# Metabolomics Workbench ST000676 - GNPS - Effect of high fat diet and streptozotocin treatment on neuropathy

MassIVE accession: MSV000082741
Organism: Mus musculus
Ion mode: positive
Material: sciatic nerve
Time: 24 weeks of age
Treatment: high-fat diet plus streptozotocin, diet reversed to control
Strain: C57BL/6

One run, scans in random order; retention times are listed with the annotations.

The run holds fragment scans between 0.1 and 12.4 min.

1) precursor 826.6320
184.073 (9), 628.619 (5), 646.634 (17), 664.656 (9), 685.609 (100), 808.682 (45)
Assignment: Composition C47H89NO8P+; not identified further. Likely class: Glycerophospholipids. Estimated probability 0.91. Retention time: 492 s.
Peaks: 184.073 = C5H15NO4P+; 664.656 = C43H86NO3+; 685.609 = C45H81O4+

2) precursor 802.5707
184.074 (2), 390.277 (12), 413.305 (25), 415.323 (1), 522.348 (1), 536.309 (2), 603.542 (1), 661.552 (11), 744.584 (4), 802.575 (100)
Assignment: Composition C47H81NO7P+; not identified further. Likely class: Glycerophospholipids. Estimated probability 0.98. Retention time: 429 s.
Peaks: 184.074 = C5H15NO4P+; 536.309 = C29H47NO6P+; 802.575 = C47H81NO7P+ (precursor)

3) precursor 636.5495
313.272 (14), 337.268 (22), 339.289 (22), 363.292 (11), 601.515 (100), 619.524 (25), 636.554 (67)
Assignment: C39H74NO5+; most likely C39H70O5 as [M+NH4]+. No structure assigned. Likely class: Glycerolipids. Estimated probability 0.98. Retention time: 466 s.
Peaks: 313.272 = C19H37O3+; 339.289 = C21H39O3+; 363.292 = C23H39O3+; 601.515 = C39H69O4+; 636.554 = C39H74NO5+ (precursor)

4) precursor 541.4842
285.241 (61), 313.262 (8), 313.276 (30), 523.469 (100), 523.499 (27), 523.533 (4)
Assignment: C33H65O5+; most likely C33H64O5 as [M+H]+. No structure assigned. Likely class: Glycerolipids. Estimated probability 0.98. Retention time: 390 s.
Peaks: 285.241 = C17H33O3+; 523.469 = C33H63O4+

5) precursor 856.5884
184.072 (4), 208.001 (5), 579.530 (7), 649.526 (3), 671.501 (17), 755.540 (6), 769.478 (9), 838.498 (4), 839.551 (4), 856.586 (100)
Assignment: Precursor ion composition C43H87NO13P+; no structure assigned. Retention time: 334 s.
Peaks: 184.072 = C9H12O4+•; 208.001 = C5H7NO6P+; 649.526 = C36H73O9+; 755.540 = C39H80O11P+; 856.586 = C43H87NO13P+ (precursor)

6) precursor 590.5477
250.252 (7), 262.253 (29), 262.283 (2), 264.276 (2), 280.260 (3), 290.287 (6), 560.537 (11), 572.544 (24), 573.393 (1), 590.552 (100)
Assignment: C38H72NO3+; most likely C38H71NO3 as [M+H]+. No structure assigned. Estimated probability 0.99. Retention time: 405 s.
Peaks: 250.252 = C17H32N+; 262.253 = C18H32N+; 560.537 = C37H70NO2+; 572.544 = C38H70NO2+; 590.552 = C38H72NO3+ (precursor)

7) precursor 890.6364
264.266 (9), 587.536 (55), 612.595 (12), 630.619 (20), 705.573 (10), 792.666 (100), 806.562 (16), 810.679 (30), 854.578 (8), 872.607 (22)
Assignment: C48H92NO11S+; most likely C48H91NO11S as [M+H]+. No structure assigned. Likely class: Sphingolipids. Estimated probability 0.96. Retention time: 407 s.
Peaks: 587.536 = C39H71O3+; 612.595 = C38H78NO4+; 630.619 = C42H80NO2+; 792.666 = C48H90NO7+; 806.562 = C46H80NO8S+; 810.679 = C48H92NO8+; 872.607 = C48H88O11S+•

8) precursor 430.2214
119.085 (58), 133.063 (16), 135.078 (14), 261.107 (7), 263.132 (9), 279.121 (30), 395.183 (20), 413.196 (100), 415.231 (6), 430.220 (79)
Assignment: C24H32NO6+; most likely C24H28O6 as [M+NH4]+. No structure assigned. Estimated probability 0.97. Retention time: 39 s.
Peaks: 119.085 = C9H11+; 279.121 = C15H19O5+; 395.183 = C24H27O5+; 413.196 = C24H29O6+; 430.220 = C24H32NO6+ (precursor)

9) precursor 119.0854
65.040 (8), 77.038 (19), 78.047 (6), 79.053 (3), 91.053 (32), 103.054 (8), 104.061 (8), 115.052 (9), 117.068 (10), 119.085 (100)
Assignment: Composition C9H11+; not identified further. Likely class: Benzene and substituted derivatives. Estimated probability 1.00. Retention time: 43 s.
Peaks: 77.038 = C6H5+; 78.047 = C6H6+•; 79.053 = C6H7+; 91.053 = C7H7+; 103.054 = C8H7+; 104.061 = C8H8+•; 119.085 = C9H11+ (precursor)

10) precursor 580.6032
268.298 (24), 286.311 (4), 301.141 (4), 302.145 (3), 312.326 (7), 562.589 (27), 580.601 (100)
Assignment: C38H78NO2+; most likely C38H77NO2 as [M+H]+. No structure assigned. Estimated probability 0.99. Retention time: 511 s.
Peaks: 268.298 = C18H38N+; 286.311 = C18H40NO+; 312.326 = C20H42NO+; 562.589 = C38H76NO+; 580.601 = C38H78NO2+ (precursor)
Possible structures for C38H77NO2 [M+H]+ (probability): N-[(2S,3R)-3-hydroxyoctadecan-2-yl]icosanamide, CCCCCCCCCCCCCCCCCCCC(=O)NC(C)C(O)CCCCCCCCCCCCCCC: 0.29; N-(1-hydroxyoctadecan-2-yl)icosanamide, CCCCCCCCCCCCCCCCCCCC(=O)NC(CO)CCCCCCCCCCCCCCCC: 0.10; none of these: 0.61

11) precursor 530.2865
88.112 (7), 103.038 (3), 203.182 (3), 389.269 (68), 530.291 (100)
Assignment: Tentative composition C26H45NO8P+. Retention time: 82 s.
Peaks: 88.112 = C5H14N+; 103.038 = C4H7O3+; 389.269 = C24H37O4+; 530.291 = C26H45NO8P+ (precursor)

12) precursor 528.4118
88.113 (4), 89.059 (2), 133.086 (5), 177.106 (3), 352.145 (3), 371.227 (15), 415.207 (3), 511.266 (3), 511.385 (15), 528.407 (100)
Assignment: Composition C26H58NO9+; not identified further. Likely class: Organooxygen compounds. Estimated probability 0.98. Retention time: 65 s.
Peaks: 89.059 = C4H9O2+; 133.086 = C6H13O3+; 371.227 = C16H35O9+; 511.385 = C26H55O9+; 528.407 = C26H58NO9+ (precursor)

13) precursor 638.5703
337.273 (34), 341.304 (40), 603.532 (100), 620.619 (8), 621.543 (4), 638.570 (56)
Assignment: Fragments are those of a diacylglycerol. Mass fits DG 18:0_18:2, C39H72O5, as [M+NH4]+. Retention time: 491 s.
Peaks: 337.273 = C21H37O3+; 341.304 = C21H41O3+; 603.532 = C39H71O4+; 621.543 = C39H73O5+; 638.570 = C39H76NO5+ (precursor)

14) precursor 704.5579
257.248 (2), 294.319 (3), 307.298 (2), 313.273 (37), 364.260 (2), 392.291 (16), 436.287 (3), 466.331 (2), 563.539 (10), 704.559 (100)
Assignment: Composition C39H79NO7P+; not identified further. Likely class: Glycerophospholipids. Estimated probability 1.00. Retention time: 466 s.
Peaks: 257.248 = C16H33O2+; 307.298 = C21H39O+; 313.273 = C19H37O3+; 364.260 = C18H39NO4P+; 392.291 = C20H43NO4P+; 466.331 = C23H49NO6P+; 563.539 = C37H71O3+; 704.559 = C39H79NO7P+ (precursor)

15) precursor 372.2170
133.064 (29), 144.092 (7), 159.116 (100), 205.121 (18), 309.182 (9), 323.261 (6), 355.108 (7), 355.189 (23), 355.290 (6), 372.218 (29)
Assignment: C22H30NO4+; most likely C22H26O4 as [M+NH4]+. No structure assigned. Estimated probability 0.93. Retention time: 94 s.
Peaks: 133.064 = C9H9O+; 159.116 = C12H15+; 205.121 = C13H17O2+; 355.189 = C22H27O4+; 372.218 = C22H30NO4+ (precursor)

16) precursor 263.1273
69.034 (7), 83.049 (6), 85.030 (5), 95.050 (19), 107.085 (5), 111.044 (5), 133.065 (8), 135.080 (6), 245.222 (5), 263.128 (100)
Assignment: Composition C15H19O4+; not identified further. Estimated probability 0.95. Retention time: 66 s.
Peaks: 69.034 = C4H5O+; 83.049 = C5H7O+; 95.050 = C6H7O+; 107.085 = C8H11+; 111.044 = C6H7O2+; 133.065 = C9H9O+; 135.080 = C9H11O+; 263.128 = C15H19O4+ (precursor)

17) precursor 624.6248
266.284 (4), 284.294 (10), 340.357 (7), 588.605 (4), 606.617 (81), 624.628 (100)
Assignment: Composition C40H82NO3+; not identified further. Likely class: Sphingolipids. Estimated probability 1.00. Retention time: 486 s.
Peaks: 266.284 = C18H36N+; 284.294 = C18H38NO+; 340.357 = C22H46NO+; 588.605 = C40H78NO+; 606.617 = C40H80NO2+; 624.628 = C40H82NO3+ (precursor)

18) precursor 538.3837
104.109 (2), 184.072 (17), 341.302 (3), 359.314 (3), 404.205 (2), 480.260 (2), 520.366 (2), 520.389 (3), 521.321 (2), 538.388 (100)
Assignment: C27H57NO7P+; most likely C27H56NO7P as [M+H]+. No structure assigned. Likely class: Glycerophospholipids. Estimated probability 0.91. Retention time: 168 s.
Peaks: 184.072 = C5H15NO4P+; 359.314 = C21H43O4+; 538.388 = C27H57NO7P+ (precursor)

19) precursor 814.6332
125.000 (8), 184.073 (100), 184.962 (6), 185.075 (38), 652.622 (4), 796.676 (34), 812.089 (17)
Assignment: phosphatidylcholine; PC 38:2; C46H88NO8P; [M+H]+. Retention time: 469 s.
Peaks: 125.000 = C2H6O4P+; 184.073 = C5H15NO4P+; 652.622 = C41H82NO4+

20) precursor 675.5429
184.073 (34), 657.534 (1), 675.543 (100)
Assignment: C37H76N2O6P+; most likely C37H75N2O6P as [M+H]+. No structure assigned. Likely class: Sphingolipids. Estimated probability 0.98. Retention time: 319 s.
Peaks: 184.073 = C5H15NO4P+; 657.534 = C37H74N2O5P+; 675.543 = C37H76N2O6P+ (precursor)

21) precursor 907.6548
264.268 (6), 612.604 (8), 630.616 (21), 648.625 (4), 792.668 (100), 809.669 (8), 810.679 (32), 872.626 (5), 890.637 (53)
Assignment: C48H95N2O11S+; most likely C48H91NO11S as [M+NH4]+. No structure assigned. Likely class: Sphingolipids. Estimated probability 0.98. Retention time: 405 s.
Peaks: 264.268 = C18H34N+; 630.616 = C42H80NO2+; 648.625 = C42H82NO3+; 810.679 = C48H92NO8+; 872.626 = C48H90NO10S+; 890.637 = C48H92NO11S+

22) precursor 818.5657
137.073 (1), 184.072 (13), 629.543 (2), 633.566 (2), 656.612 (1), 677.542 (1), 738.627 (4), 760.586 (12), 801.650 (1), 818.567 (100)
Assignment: Level 4: C47H81NO8P+. Retention time: 367 s.
Peaks: 184.072 = C5H15NO4P+; 818.567 = C47H81NO8P+ (precursor)

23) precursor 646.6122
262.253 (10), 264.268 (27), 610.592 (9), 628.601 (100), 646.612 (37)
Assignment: Composition C42H80NO3+; not identified further. Likely class: Sphingolipids. Estimated probability 0.99. Retention time: 453 s.
Peaks: 262.253 = C18H32N+; 264.268 = C18H34N+; 610.592 = C42H76NO+; 628.601 = C42H78NO2+; 646.612 = C42H80NO3+ (precursor)

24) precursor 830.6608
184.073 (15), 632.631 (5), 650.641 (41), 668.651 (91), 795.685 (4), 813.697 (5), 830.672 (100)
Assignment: Composition C47H93NO8P+; not identified further. Likely class: Glycerophospholipids. Estimated probability 0.94. Retention time: 504 s.
Peaks: 184.073 = C5H15NO4P+; 632.631 = C42H82NO2+; 650.641 = C42H84NO3+; 668.651 = C42H86NO4+; 830.672 = C47H93NO8P+ (precursor)

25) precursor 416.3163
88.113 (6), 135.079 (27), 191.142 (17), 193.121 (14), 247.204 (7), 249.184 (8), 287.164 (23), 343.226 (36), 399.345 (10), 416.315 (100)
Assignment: Composition C26H42NO3+; not identified further. Likely class: Benzene and substituted derivatives. Estimated probability 0.93. Retention time: 262 s.
Peaks: 135.079 = C9H11O+; 191.142 = C13H19O+; 193.121 = C12H17O2+; 247.204 = C17H27O+; 249.184 = C16H25O2+; 287.164 = C18H23O3+; 343.226 = C22H31O3+; 416.315 = C26H42NO3+ (precursor)
Possible structures for C26H38O3 [M+NH4]+ (probability): CC(C)(C)c1ccc(OCCCOCCCOc2ccc(C(C)(C)C)cc2)cc1 (in silico): 0.11; none of these: 0.89

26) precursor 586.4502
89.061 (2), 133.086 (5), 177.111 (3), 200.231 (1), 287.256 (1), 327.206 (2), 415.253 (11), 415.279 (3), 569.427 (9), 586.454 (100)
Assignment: C29H64NO10+; most likely C29H60O10 as [M+NH4]+. No structure assigned. Likely class: Organooxygen compounds. Estimated probability 0.92. Retention time: 83 s.
Peaks: 89.061 = C4H9O2+; 133.086 = C6H13O3+; 177.111 = C8H17O4+; 287.256 = C17H35O3+; 415.253 = C18H39O10+; 569.427 = C29H61O10+; 586.454 = C29H64NO10+ (precursor)
Possible structures for C29H60O10 [M+NH4]+ (probability): CCCCCCCCCCCOCCOCCOCCOCCOCCOCCOCCOCCOCCO: 0.24; CCCCCCCCCC(C)OCCOCCOCCOCCOCCOCCOCCOCCOCCO (in silico): 0.05; none of these: 0.71

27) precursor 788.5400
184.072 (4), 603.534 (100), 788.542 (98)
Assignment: Composition C42H79NO10P+; not identified further. Likely class: Glycerophospholipids. Estimated probability 1.00. Retention time: 9 s.
Peaks: 603.534 = C39H71O4+; 788.542 = C42H79NO10P+ (precursor)

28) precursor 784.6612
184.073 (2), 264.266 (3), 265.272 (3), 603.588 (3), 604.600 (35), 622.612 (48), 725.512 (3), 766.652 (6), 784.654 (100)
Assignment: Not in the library, but it fragments like HexCer 40:0;O4 offset by -34.0055 = -H2O2. Formula C46H89NO8, [M+H]+. The formula is firmer than the structure. Retention time: 459 s.
Peaks: 264.266 = C18H34N+; 604.600 = C40H78NO2+; 622.612 = C40H80NO3+

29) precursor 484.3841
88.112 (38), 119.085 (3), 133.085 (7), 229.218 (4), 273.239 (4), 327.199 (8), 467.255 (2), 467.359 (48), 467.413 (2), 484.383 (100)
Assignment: Composition C24H54NO8+; not identified further. Likely class: Organooxygen compounds. Estimated probability 0.97. Retention time: 72 s.
Peaks: 119.085 = C9H11+; 133.085 = C6H13O3+; 327.199 = C14H31O8+; 467.359 = C24H51O8+; 484.383 = C24H54NO8+ (precursor)

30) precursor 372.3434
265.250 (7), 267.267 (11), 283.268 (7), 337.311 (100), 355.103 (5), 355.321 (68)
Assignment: C22H46NO3+; most likely C22H42O3 as [M+NH4]+. No structure assigned. Estimated probability 0.94. Retention time: 284 s.
Peaks: 267.267 = C18H35O+; 337.311 = C22H41O2+; 355.321 = C22H43O3+

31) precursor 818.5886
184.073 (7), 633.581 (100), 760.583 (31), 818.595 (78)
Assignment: C44H85NO10P+; most likely C44H84NO10P as [M+H]+. No structure assigned. Likely class: Glycerophospholipids. Estimated probability 1.00. Retention time: 429 s.
Peaks: 184.073 = C5H15NO4P+; 633.581 = C41H77O4+; 760.583 = C42H83NO8P+; 818.595 = C44H85NO10P+ (precursor)

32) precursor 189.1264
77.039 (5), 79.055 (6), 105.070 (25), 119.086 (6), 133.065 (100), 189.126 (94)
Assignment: Composition C13H17O+; not identified further. Estimated probability 0.99. Retention time: 94 s.
Peaks: 77.039 = C6H5+; 79.055 = C6H7+; 105.070 = C8H9+; 119.086 = C9H11+; 133.065 = C9H9O+; 189.126 = C13H17O+ (precursor)
Possible structures for C13H16O [M+H]+ (probability): 1-(4-ethylphenyl)-3-methylbut-2-en-1-one, CCc1ccc(C(=O)C=C(C)C)cc1: 0.12; none of these: 0.88
